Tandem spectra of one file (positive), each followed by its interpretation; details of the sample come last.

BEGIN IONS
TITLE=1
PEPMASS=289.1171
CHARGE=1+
102.0549 38
130.0650 35
140.0703 48 C7H10NO2+
170.0963 292 C12H12N+
180.0806 146 C13H10N+
182.0964 39
188.0704 134 C11H10NO2+
198.0912 60 C13H12NO+ (C2H5NO3 lost)
210.0912 127 C14H12NO+ (CH5NO3 lost)
212.0701 47 C13H10NO2+ (C2H7NO2 lost)
216.1016 999 C13H14NO2+ (C2H3NO2 lost)
226.0858 100 C14H12NO2+ (CH5NO2 lost)
272.0912 438 C15H14NO4+ (NH3 lost)
289.1180 59 C15H17N2O4+ precursor
END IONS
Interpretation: Ion formula C15H17N2O4+; adduct and structure open. Likely class: Harmala alkaloids. Observed at 3.1 min.

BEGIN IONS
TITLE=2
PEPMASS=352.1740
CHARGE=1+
84.0809 132 C5H10N+
159.1125 284
164.0705 63 C9H10NO2+
173.0594 421 C11H9O2+
253.1216 141 C17H17O2+ (CH9NO4 lost)
274.1069 143 C15H16NO4+ (C3H10O2 lost)
288.1584 74 C17H22NO3+ (CH2O2 + H2O lost)
289.1438 79 C17H21O4+ (CH5NO2 lost)
292.1539 78 C16H22NO4+ (C2H4O2 lost)
306.1703 999 C17H24NO4+ (CH2O2 lost)
306.2050 75
316.1532 80 C18H22NO4+ (2 H2O lost)
334.1651 165 C18H24NO5+ (H2O lost)
352.1751 987 C18H26NO6+ precursor
END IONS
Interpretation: Ion formula C18H26NO6+; adduct and structure open. Observed at 3.1 min.

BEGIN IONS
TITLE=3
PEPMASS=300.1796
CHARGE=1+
84.0807 82 C5H10N+
146.0600 81 C9H8NO+
168.1009 21
170.0969 21
188.0706 133
189.0731 23
211.0751 104
236.1290 21
253.0851 173
254.0885 70
254.1747 999 C14H24NO3+ (CH2O2 lost)
281.0817 27
282.0825 45
300.1811 236 C15H26NO5+ precursor
END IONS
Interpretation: Ion formula C15H26NO5+; adduct and structure open. Likely class: Carboxylic acids and derivatives. Observed at 3.2 min.

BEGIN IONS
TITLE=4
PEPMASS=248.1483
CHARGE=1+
69.0700 388 C5H9+
70.0653 207 C4H8N+
93.0620 224
99.0437 230 C5H7O2+
107.0856 215 C8H11+
128.0711 276 C6H10NO2+
135.0442 263 C8H7O2+
139.1284 226
149.0117 249
156.1030 208
174.1121 999 C8H16NO3+ (C3H6O2 lost)
201.9064 238
230.0820 211
END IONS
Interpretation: Ion formula C11H22NO5+; adduct and structure open. Observed at 3.2 min.

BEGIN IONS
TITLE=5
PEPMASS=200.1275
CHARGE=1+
88.9683 28
100.0756 63 C5H10NO+
106.9917 38
112.0756 148 C6H10NO+ (C4H8O2 lost)
125.0025 81
128.9507 159
135.9452 47
138.0913 110 C8H12NO+ (C2H6O2 lost)
146.9612 67
154.1225 499 C9H16NO+ (CH2O2 lost)
158.0030 49
158.9612 42
182.1174 999 C10H16NO2+ (H2O lost)
200.1285 34 C10H18NO3+ precursor
END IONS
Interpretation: Likely formula C10H17NO3 ([M+H]+, ion C10H18NO3+). Observed at 3.4 min.
Chance of each structure for C10H17NO3 [M+H]+: 5-(2-oxopiperidin-1-yl)pentanoic acid, O=C(O)CCCCN1CCCCC1=O: 0.48; none of these: 0.52

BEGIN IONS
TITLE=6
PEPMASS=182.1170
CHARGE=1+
56.9651 168
100.0756 186 C5H10NO+ (C5H6O lost)
112.0756 729 C6H10NO+ (C4H6O lost)
113.9637 512
116.9720 154
121.1011 401 C9H13+ (CH3NO2 lost)
131.9742 160
136.0756 301 C8H10NO+ (C2H6O lost)
138.0912 513 C8H12NO+ (C2H4O lost)
141.9584 158
154.1225 999 C9H16NO+ (CO lost)
163.1118 141
164.0704 613
182.1173 883 C10H16NO2+ precursor
END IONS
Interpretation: Ion formula C10H16NO2+; adduct and structure open. Observed at 3.4 min.

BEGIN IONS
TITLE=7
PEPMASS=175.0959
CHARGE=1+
55.0547 120 C4H7+
69.0700 129 C5H9+
83.0855 999 C6H11+ (C2H4O4 lost)
106.9919 161
111.0805 495 C7H11O+ (CH2O2 + H2O lost)
125.0025 323
133.1010 119
133.9273 101
135.0230 119
151.9376 194
152.0707 324
157.0860 203 C8H13O3+ (H2O lost)
158.0027 159
175.0965 428 C8H15O4+ precursor
END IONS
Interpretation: Likely formula C8H14O4 ([M+H]+, ion C8H15O4+). Observed at 3.5 min.
Chance of each structure for C8H14O4 [M+H]+: Suberic acid, O=C(O)CCCCCCC(=O)O: 0.28; none of these: 0.72

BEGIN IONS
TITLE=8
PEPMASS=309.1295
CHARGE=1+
81.0699 92 C6H9+
95.0854 44 C7H11+
107.0857 63 C8H11+
109.0648 69 C7H9O+
121.1013 57 C9H13+
123.0806 62 C8H11O+
124.0757 137
145.1015 58 C11H13+
163.1120 68 C11H15O+
247.1304 124 C13H20NaO3+ (CH2O3 lost)
273.1842 81
291.1205 573 C14H20NaO5+ (H2O lost)
291.1917 75
309.1312 999 C14H22NaO6+ precursor
END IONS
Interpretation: Likely formula C14H22O6 ([M+Na]+, ion C14H22NaO6+). Observed at 3.6 min.

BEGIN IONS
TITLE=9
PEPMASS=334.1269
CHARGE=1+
86.0602 89
95.0854 65 C7H11+
107.0491 96 C7H7O+
133.0648 86 C9H9O+
133.1014 74 C10H13+
140.0704 168
159.0807 58 C11H11O+
225.0905 190 C15H13O2+
253.0858 588 C16H13O3+ (CH7NO3 lost)
257.0809 336 C15H13O4+ (C2H7NO2 lost)
271.0960 999 C16H15O4+ (CH5NO2 lost)
281.0807 193 C17H13O4+ (2 H2O + NH3 lost)
299.0915 973 C17H15O5+ (H2O + NH3 lost)
334.1253 98 C17H20NO6+ precursor
END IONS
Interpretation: Likely formula C17H16O6 ([M+NH4]+, ion C17H20NO6+). Observed at 3.7 min.
Chance of each structure for C17H16O6 [M+NH4]+: O=C(O)Cc1cc(Cc2ccc(O)c(CC(=O)O)c2)ccc1O: 0.20; O=C(O)CCc1ccc(O)c(-c2cc(CC(=O)O)ccc2O)c1 (in silico): 0.04; none of these: 0.76

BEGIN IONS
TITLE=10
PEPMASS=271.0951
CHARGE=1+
81.0699 87 C6H9+
93.0699 38
95.0855 74
121.1013 80
125.0963 81
147.1169 74
149.0122 119
171.1172 38
179.0858 63 C14H11+ (C2H4O4 lost)
197.0961 127 C14H13O+ (C2H2O3 lost)
207.0794 113 C15H11O+ (CH2O2 + H2O lost)
225.0907 999 C15H13O2+ (CH2O2 lost)
253.0858 76 C16H13O3+ (H2O lost)
271.0982 85 C16H15O4+ precursor
END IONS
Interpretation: Ion formula C16H15O4+; adduct and structure open. Observed at 3.8 min.

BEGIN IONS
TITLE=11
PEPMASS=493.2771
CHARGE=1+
109.0648 474 C7H9O+
147.1165 142 C11H15+
235.1481 155 C18H19+
253.1583 730 C18H21O+
255.1741 140 C18H23O+
271.1690 999 C18H23O2+
281.1540 160
281.1894 216 C20H25O+
299.1641 860 C19H23O3+
317.1745 326 C19H25O4+
363.2312 128 C25H31O2+
381.2422 151 C25H33O3+
393.2413 221 C26H33O3+
493.2779 190 C27H41O8+ precursor
END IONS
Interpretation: Ion formula C27H41O8+; adduct and structure open. Observed at 3.8 min.

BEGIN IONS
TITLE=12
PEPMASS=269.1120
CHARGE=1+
81.0698 111 C6H9+
93.0699 72 C7H9+
95.0853 94 C7H11+
105.0335 101 C7H5O+
109.0648 72 C7H9O+
125.0959 276 C8H13O+
127.0753 72 C7H11O2+
136.0614 116 C4H10NO4+
149.0123 77
165.0911 71 C10H13O2+
177.0067 93
205.1223 73
251.1025 546 C12H15N2O4+ (H2O lost)
252.0862 999 C12H14NO5+ (NH3 lost)
END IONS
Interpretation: Ion formula C12H17N2O5+; adduct and structure open. Observed at 3.8 min.

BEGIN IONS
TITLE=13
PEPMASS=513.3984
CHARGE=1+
210.1483 11
212.1642 35
227.1751 11
228.1591 837 C12H22NO3+
252.1962 11
269.2218 999 C15H29N2O2+
284.2321 12
286.2484 50 C15H32N3O2+
302.2429 23
325.2954 15
343.3063 16
495.3894 57 C27H51N4O4+ (H2O lost)
496.3734 69 C27H50N3O5+ (NH3 lost)
513.4001 921 C27H53N4O5+ precursor
END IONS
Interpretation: Likely formula C27H52N4O5 ([M+H]+, ion C27H53N4O5+). Likely class: Fatty Acyls. Observed at 3.9 min.

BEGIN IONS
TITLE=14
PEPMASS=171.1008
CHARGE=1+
55.0546 667 C4H7+
67.0543 133 C5H7+
79.0541 142 C6H7+ (C3H8O3 lost)
81.0698 145 C6H9+ (C3H6O3 lost)
83.0854 565 C6H11+ (C3H4O3 lost)
89.0708 258
97.0075 273
97.1011 999 C7H13+ (C2H2O3 lost)
107.0855 236 C8H11+ (CH2O2 + H2O lost)
120.0234 215
125.0960 332 C8H13O+ (CH2O2 lost)
130.0079 611
148.0183 693
171.0997 266 C9H15O3+ precursor
END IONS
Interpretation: Ion formula C9H15O3+; adduct and structure open. Observed at 3.9 min.

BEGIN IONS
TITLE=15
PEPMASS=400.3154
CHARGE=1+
72.0809 12
90.0552 16
95.0492 12
111.0439 13
119.0852 13
127.1118 11
141.8722 12
165.8486 13
184.1696 999 C11H22NO+
269.2599 12
286.2839 48
382.3046 21
383.2879 62
400.3165 574 C21H42N3O4+ precursor
END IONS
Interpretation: Likely formula C21H41N3O4 ([M+H]+, ion C21H42N3O4+). Likely class: Fatty Acyls. Observed at 4.0 min.
Chance of each structure for C21H41N3O4 [M+H]+: CCCCCCCC(=O)NCCCNCCCCCNC(=O)CCCC(=O)O (in silico): 0.11; none of these: 0.89

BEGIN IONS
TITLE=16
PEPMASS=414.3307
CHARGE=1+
72.0808 44 C4H10N+
86.0963 68 C5H12N+
127.1117 18 C8H15O+
140.1432 34 C9H18N+
157.1698 47 C9H21N2+
182.1175 17 C10H16NO2+
198.1850 280 C12H24NO+
200.1277 16 C10H18NO3+
215.2117 14 C12H27N2O+
217.1544 26 C10H21N2O3+
271.2012 149 C14H27N2O3+
283.2739 100 C17H35N2O+
300.3005 128 C17H38N3O+
414.3320 999 C22H44N3O4+ precursor
END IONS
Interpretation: Likely formula C22H43N3O4 ([M+H]+, ion C22H44N3O4+). Observed at 4.0 min.

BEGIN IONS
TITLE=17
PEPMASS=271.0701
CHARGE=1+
81.0697 17
95.0850 21
98.0593 16
107.0852 10
147.1161 20
243.0762 999 C13H11N2O3+ (CO lost)
252.1598 31
253.0639 28
253.1948 31
271.0711 895 C14H11N2O4+ precursor
END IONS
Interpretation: Likely formula C14H10N2O4 ([M+H]+, ion C14H11N2O4+). Observed at 4.1 min.

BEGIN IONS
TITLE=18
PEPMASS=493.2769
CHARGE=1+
109.0647 298 C7H9O+
133.1013 51 C10H13+
145.1009 49 C11H13+
147.1169 246 C11H15+
183.1173 54 C14H15+
239.1790 524 C18H23+
249.1642 54 C19H21+
257.1896 677 C18H25O+
267.1743 369 C19H23O+
285.1541 48 C11H25O8+
285.1847 999 C19H25O2+
303.1966 183
475.2684 175 C27H39O7+ (H2O lost)
493.2759 322 C27H41O8+ precursor
END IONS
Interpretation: Best ion formula, uncertain: C27H41O8+. This ion alone may not settle the call. Observed at 4.3 min.

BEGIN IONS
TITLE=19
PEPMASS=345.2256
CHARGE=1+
81.0700 376 C6H9+
93.0699 175 C7H9+
99.0804 285 C6H11O+
109.1011 202 C8H13+
123.0803 366 C8H11O+
145.1012 170 C11H13+
149.0963 243 C10H13O+
179.0165 668
219.1382 227
237.1474 181
253.0857 226
273.1868 449
285.1111 463
291.1953 999 C18H27O3+ (3 H2O lost)
END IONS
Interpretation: Likely formula C18H32O6 ([M+H]+, ion C18H33O6+). Observed at 4.3 min.
Chance of each structure for C18H32O6 [M+H]+: delta14-9-PhytoF, CCC(O)C=CC(O)C1CC(O)C(CCCCCCCC(=O)O)O1: 0.07; FA 18:2+4O, CCC(O)C1CC(O)C(C=CC(O)CCCCCCCC(=O)O)O1: 0.05; delta14-10-PhytoF, CCC(O)C=CC1OC(C(O)CCCCCCCC(=O)O)CC1O: 0.04; none of these: 0.84

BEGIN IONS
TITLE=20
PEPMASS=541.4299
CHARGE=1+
228.1593 686 C12H22NO3+
240.1954 21
297.2532 999 C17H33N2O2+
302.2417 12
314.2810 41 C17H36N3O2+
523.4191 45
524.4032 70
541.4316 901 C29H57N4O5+ precursor
END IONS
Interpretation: Likely formula C29H56N4O5 ([M+H]+, ion C29H57N4O5+). Likely class: Fatty Acyls. Observed at 4.3 min.

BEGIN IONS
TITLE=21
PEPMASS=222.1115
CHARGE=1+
82.0651 336 C5H8N+
109.0648 134 C7H9O+
110.0601 402 C6H8NO+
113.0596 176 C6H9O2+
138.0550 999 C7H8NO2+ (C5H8O lost)
139.9240 446
148.1120 275 C10H14N+ (C2H2O3 lost)
157.9346 217
161.1326 115
175.1482 101
185.1326 153
194.1176 974 C11H16NO2+ (CO lost)
203.1427 183
222.1122 251 C12H16NO3+ precursor
END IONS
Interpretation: Ion formula C12H16NO3+; adduct and structure open. Observed at 4.3 min.

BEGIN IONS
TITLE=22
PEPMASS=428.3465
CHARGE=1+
72.0809 35 C4H10N+
86.0964 52 C5H12N+
118.0864 35 C5H12NO2+
144.1019 139 C7H14NO2+
157.1702 35 C9H21N2+
198.1850 84 C12H24NO+
212.2007 200 C13H26NO+
243.1075 32
261.1183 41
271.2013 119 C14H27N2O3+
297.2896 91 C18H37N2O+
314.3162 98 C18H40N3O+
411.1961 56
428.3481 999 C23H46N3O4+ precursor
END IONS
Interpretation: Likely formula C23H45N3O4 ([M+H]+, ion C23H46N3O4+). Likely class: Fatty Acyls. Observed at 4.3 min.
Chance of each structure for C23H45N3O4 [M+H]+: CCCCCCCCC(=O)NCCCCNCCCCCNC(=O)CCCC(=O)O (in silico): 0.19; none of these: 0.81

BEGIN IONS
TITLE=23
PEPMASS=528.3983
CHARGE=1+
210.1482 10
228.1592 904 C12H22NO3+
253.1949 23
271.2056 61 C19H27O+
272.2091 28
284.2215 999 C16H30NO3+
302.2431 26
510.3898 71 C28H52N3O5+ (H2O lost)
511.3734 28
528.4003 931 C28H54N3O6+ precursor
END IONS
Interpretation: Likely formula C28H53N3O6 ([M+H]+, ion C28H54N3O6+). Observed at 4.5 min.

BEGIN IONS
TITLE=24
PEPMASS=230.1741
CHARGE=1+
69.0699 49 C5H9+
83.0854 69 C6H11+
93.0699 72 C7H9+
95.0855 121 C7H11+
109.1012 75 C8H13+
149.1325 246 C11H17+ (CH7NO3 lost)
155.1067 96 C9H15O2+ (C3H9NO lost)
164.9846 66
166.1591 296 C11H20N+ (CH2O2 + H2O lost)
167.1429 145 C11H19O+ (CH5NO2 lost)
184.1695 98 C11H22NO+ (CH2O2 lost)
194.1539 58 C12H20NO+ (2 H2O lost)
209.0594 47
212.1643 999 C12H22NO2+ (H2O lost)
END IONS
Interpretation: Likely formula C12H23NO3 ([M+H]+, ion C12H24NO3+). Likely class: Fatty Acyls. Observed at 4.5 min.
Chance of each structure for C12H23NO3 [M+H]+: 12-amino-12-oxododecanoic acid, NC(=O)CCCCCCCCCCC(=O)O (in silico): 0.21; none of these: 0.79

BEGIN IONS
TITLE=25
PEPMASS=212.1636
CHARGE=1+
67.0543 120 C5H7+
69.0699 225 C5H9+
81.0698 231 C6H9+
83.0855 340 C6H11+
93.0699 213 C7H9+
107.0855 190 C8H11+
121.1011 142 C9H13+ (C3H9NO2 lost)
131.0015 126
149.0121 310
149.1324 719 C11H17+ (CH5NO2 lost)
166.1590 999 C11H20N+ (CH2O2 lost)
167.1430 246 C11H19O+ (CH3NO lost)
184.1694 154 C11H22NO+ (CO lost)
212.1642 870 C12H22NO2+ precursor
END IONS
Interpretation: Ion formula C12H22NO2+; adduct and structure open. Co-elutes with scan 24, which gives this ion as a fragment: possibly formed in the source. Observed at 4.5 min.

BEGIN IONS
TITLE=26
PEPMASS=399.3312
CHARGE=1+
72.0806 21 C4H10N+
97.0760 15 C5H9N2+
114.1028 24 C5H12N3+
115.0867 60 C5H11N2O+
143.1178 71 C7H15N2O+
240.1955 15 C14H26NO2+
293.2579 17 C18H33N2O+
294.2424 27 C18H32NO2+
312.2527 202 C18H34NO3+ (C3H9N3 lost)
329.2789 27 C18H37N2O3+ (C3H6N2 lost)
336.2640 145 C19H34N3O2+ (C2H9NO lost)
354.2749 42 C19H36N3O3+ (C2H7N lost)
382.3054 56 C21H40N3O3+ (NH3 lost)
399.3322 999 C21H43N4O3+ precursor
END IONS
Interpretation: Likely formula C21H42N4O3 ([M+H]+, ion C21H43N4O3+). Observed at 4.5 min.

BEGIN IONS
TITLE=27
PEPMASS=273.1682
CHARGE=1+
81.0699 601 C6H9+
83.0490 356 C5H7O+
95.0855 423 C7H11+
113.0706 251
121.1011 169 C9H13+
135.1167 220 C10H15+
149.1325 474 C11H17+
159.1169 217 C12H15+
177.1274 338 C12H17O+ (C2H8O4 lost)
191.1429 166 C13H19O+ (CH6O4 lost)
195.1378 999 C12H19O2+ (C2H6O3 lost)
213.1485 176 C12H21O3+ (C2H4O2 lost)
237.1482 582 C14H21O3+ (2 H2O lost)
254.1979 564
END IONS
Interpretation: Likely formula C14H24O5 ([M+H]+, ion C14H25O5+). Observed at 4.8 min.

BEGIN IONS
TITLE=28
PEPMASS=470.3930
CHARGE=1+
72.0808 18 C4H10N+
86.0963 24 C5H12N+
95.0854 7 C7H11+
140.1431 21 C9H18N+
200.1286 43 C10H18NO3+
226.2162 178 C14H28NO+
228.1593 11 C12H22NO3+
231.1701 8 C11H23N2O3+
240.2318 63 C15H30NO+
254.2454 9
285.2172 65 C15H29N2O3+
325.3209 116 C20H41N2O+
452.3826 7
470.3945 999 C26H52N3O4+ precursor
END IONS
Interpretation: Likely formula C26H51N3O4 ([M+H]+, ion C26H52N3O4+). Likely class: Fatty Acyls. Observed at 5.0 min.

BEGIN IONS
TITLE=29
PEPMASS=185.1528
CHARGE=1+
55.0546 125
57.0701 162
69.0700 481
81.0698 165 C6H9+
83.0855 543 C6H11+
93.0698 266 C7H9+ (C4H12O2 lost)
95.0855 169 C7H11+ (C4H10O2 lost)
97.0647 207 C6H9O+ (C5H12O lost)
107.0855 238 C8H11+ (C3H10O2 lost)
109.1011 155 C8H13+ (C3H8O2 lost)
111.0804 218 C7H11O+ (C4H10O lost)
121.1012 209 C9H13+ (C2H8O2 lost)
149.1324 999 C11H17+ (2 H2O lost)
167.1430 412 C11H19O+ (H2O lost)
END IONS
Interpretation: C11H20O2, [M+H]+: delta-Undecalactone or an isomer (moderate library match). CCCCCCC1CCCC(=O)O1 The spectrum does not separate it from gamma-Undecalactone (CCCCCCCC1CCC(=O)O1). Compound class: Lactones. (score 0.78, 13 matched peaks). Observed at 5.0 min.

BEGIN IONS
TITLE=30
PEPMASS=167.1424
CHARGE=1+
69.0699 325 C5H9+ (C6H10O lost)
81.0698 212 C6H9+ (C5H10O lost)
83.0855 323 C6H11+ (C5H8O lost)
84.9596 772
93.0698 267 C7H9+ (C4H10O lost)
95.0854 173 C7H11+ (C4H8O lost)
107.0855 247 C8H11+ (C3H8O lost)
109.1011 156 C8H13+ (C3H6O lost)
111.0804 169 C7H11O+ (C4H8 lost)
121.1011 210 C9H13+ (C2H6O lost)
125.9535 152
144.0817 235
149.1324 953 C11H17+ (H2O lost)
167.1430 999 C11H19O+ precursor
END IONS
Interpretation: Ion formula C11H19O+; adduct and structure open. Co-elutes with scan 29, which gives this ion as a fragment: possibly formed in the source. Observed at 5.0 min.

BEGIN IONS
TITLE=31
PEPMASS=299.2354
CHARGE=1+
81.0698 30 C6H9+
95.0855 27 C7H11+
107.0855 31 C8H11+
145.1012 37 C11H13+
157.1012 27 C12H13+
159.1169 39 C12H15+
171.1170 33 C13H15+
173.1323 54 C13H17+
175.1480 47 C13H19+
197.1322 31 C15H17+
201.1634 50 C15H21+ (C6H10O lost)
253.1950 146 C19H25+ (C2H6O lost)
281.2257 319 C21H29+ (H2O lost)
299.2360 999 C21H31O+ precursor
END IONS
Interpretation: Ion formula C21H31O+; adduct and structure open. Likely class: Steroids and steroid derivatives. Observed at 5.1 min.

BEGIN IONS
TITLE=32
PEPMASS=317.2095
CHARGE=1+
95.0854 264 C7H11+
159.1168 440 C12H15+
173.1328 433 C13H17+
197.1325 206 C15H17+
213.1633 242 C16H21+
253.1289 221
253.1953 596 C19H25+ (CH2O2 + H2O lost)
271.1383 234
271.2054 999 C19H27O+ (CH2O2 lost)
275.1227 655
293.1327 444
299.2002 605 C20H27O2+ (H2O lost)
299.2363 220
317.2108 294 C20H29O3+ precursor
END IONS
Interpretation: Ion formula C20H29O3+; adduct and structure open. Observed at 5.1 min.

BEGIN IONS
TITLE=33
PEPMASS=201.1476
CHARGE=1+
57.0338 256 C3H5O+
57.0702 999 C4H9+
67.0544 79 C5H7+
89.0596 143
109.1011 169 C8H13+ (C3H8O3 lost)
115.0864 123
117.9593 118
127.1116 426 C8H15O+ (C3H6O2 lost)
128.9513 95
137.0185 70
145.1226 173 C8H17O2+ (C3H4O lost)
160.0350 131
161.0293 401
201.1480 584 C11H21O3+ precursor
END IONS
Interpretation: Ion formula C11H21O3+; adduct and structure open. Observed at 5.2 min.

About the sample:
Organism: Equus quagga boehmi
Acquired on: Q Exactive
This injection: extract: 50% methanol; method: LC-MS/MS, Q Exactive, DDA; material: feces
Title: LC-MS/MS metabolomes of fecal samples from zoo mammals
Tags: Feces
Accession: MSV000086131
